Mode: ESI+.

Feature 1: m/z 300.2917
282.2808; 100 = C18H36NO+ (H2O lost)
252.2736; 23
283.2854; 20
81.0713; 11 = C6H9+
180.1041; 9
93.0704; 8 = C7H9+
149.1379; 7
77.0402; 7
121.1008; 7
135.1185; 6 = C10H15+
263.2036; 6
244.1452; 6
119.0922; 6
249.1183; 5
292.9969; 5
105.0306; 5
95.0847; 5
284.1779; 5
85.0307; 5
111.1149; 5
103.0567; 5
115.0538; 5
118.0650; 5
285.1426; 5
249.1453; 5
83.0848; 4
95.0468; 4
247.0847; 4
Which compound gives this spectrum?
Ion formula C18H38NO2+; adduct and structure open. tR 279 s.

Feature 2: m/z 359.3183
95.0864; 100 = C7H11+
341.3080; 94 = C21H41O3+ (H2O lost)
267.2739; 48
123.1177; 44 = C9H15+
81.0717; 40
97.1019; 27 = C7H13+
109.1000; 24
111.1205; 24
151.1482; 23 = C11H19+
79.0214; 19
85.0990; 19
117.9577; 17
342.3072; 15
75.0413; 13
127.1451; 13
169.1617; 12
137.1360; 11
87.0456; 10 = C4H7O2+
135.0793; 10
289.2380; 10 = C16H33O4+ (C5H10 lost)
97.0297; 10 = C5H5O2+
99.1153; 10
197.0829; 10
105.0324; 10
121.0990; 10
109.0651; 9 = C7H9O+
348.8765; 9
101.0601; 9 = C5H9O2+
Which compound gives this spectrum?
Ion formula C21H43O4+; adduct and structure open. tR 446 s.

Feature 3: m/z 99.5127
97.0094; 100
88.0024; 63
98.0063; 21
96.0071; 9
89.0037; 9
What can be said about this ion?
Not annotated. tR 419 s.

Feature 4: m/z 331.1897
149.0608; 100 = C9H9O2+
105.0331; 16
331.1901; 14 = precursor
163.0752; 7
Annotation?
Ion formula C18H28NaO4+; adduct and structure open. This ion alone may not settle the call. tR 305 s.

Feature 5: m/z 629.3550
337.1066; 100 = C21H15F2O2+
227.1276; 74
441.2511; 67 = C22H32F3N4O2+
133.1031; 58 = C7H14FO+
319.2273; 35
125.0962; 33
81.0693; 31
423.2403; 30
611.3478; 27 = C32H42F3N8O+ (H2O lost)
387.2423; 25 = C19H28FN8+
271.1549; 25
595.3430; 24
369.2315; 24 = C21H29N4O2+
338.1163; 21
171.1064; 20 = C4H13F2N4O+
397.2101; 20
79.0543; 19 = C6H7+
151.1136; 19
593.3308; 18 = C32H41F2N7O2+•
612.3401; 18
149.0593; 16
190.1158; 16 = C8H14F2N3+
253.1506; 16
262.9061; 15
521.3317; 14
259.2253; 14
123.0824; 14 = C5H12FO2+
261.0878; 14
Best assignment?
Formula C32H43F3N8O2 ([M+H]+), rings plus double bonds: 14. No structure assigned. tR 288 s.

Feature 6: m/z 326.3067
326.3067; 100 = precursor
309.2815; 25 = C20H37O2+ (NH3 lost)
308.2928; 18
121.1012; 17 = C9H13+
123.1179; 9 = C9H15+
135.1177; 8 = C10H15+
81.0707; 7 = C6H9+
265.2590; 6
247.2469; 6
95.0195; 6
95.0856; 5 = C7H11+
310.2913; 5
149.1348; 5
109.0956; 4
139.1100; 4
97.1061; 4
83.0850; 4 = C6H11+
111.0790; 4
99.0801; 3 = C6H11O+
79.0535; 3
91.0541; 3 = C7H7+
157.0030; 3
85.0675; 3
133.0999; 3
131.0921; 2
137.1339; 2 = C10H17+
243.8884; 2
324.0778; 2
Best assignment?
Ion formula C20H40NO2+; adduct and structure open. tR 383 s.

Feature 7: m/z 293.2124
293.2125; 100 = precursor
151.1128; 58 = C10H15O+
275.2018; 20 = C18H27O2+ (H2O lost)
99.0812; 11 = C6H11O+
91.0527; 11
93.0713; 11 = C7H9+
257.1920; 10 = C18H25O+ (2 H2O lost)
177.1301; 9
95.0869; 8 = C7H11+
137.0967; 8 = C9H13O+
107.0887; 7
141.0719; 7
223.1334; 6 = C13H19O3+ (C5H10 lost)
81.0343; 6 = C5H5O+
152.1136; 6
79.0543; 5 = C6H7+
123.0798; 5
135.0795; 5
205.1226; 5 = C13H17O2+ (C5H12O lost)
276.2027; 5
247.2070; 5 = C17H27O+ (CH2O2 lost)
95.0497; 5 = C6H7O+
83.0847; 5
163.1130; 5 = C11H15O+
237.1496; 4 = C14H21O3+ (C4H8 lost)
149.0994; 4
291.2180; 4
210.8962; 4
Identity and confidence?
Ion formula C18H29O3+; adduct and structure open. tR 295 s.

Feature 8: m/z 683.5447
353.2690; 100 = C19H38NaO4+
354.2719; 16
681.4540; 13
350.2658; 6
What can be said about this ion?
Ion formula C38H76NaO8+; adduct and structure open. tR 402 s.

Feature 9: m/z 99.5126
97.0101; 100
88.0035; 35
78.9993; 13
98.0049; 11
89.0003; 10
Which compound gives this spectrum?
Unknown. tR 418 s.

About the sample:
Sample origin: Homo sapiens
Instrument: maXis
Sample: recent antibiotic use: <1 month; material: stool; extract: ethanol extraction
Project: CMI - UVA Fecal Metabolomics 10.11.2018
Repository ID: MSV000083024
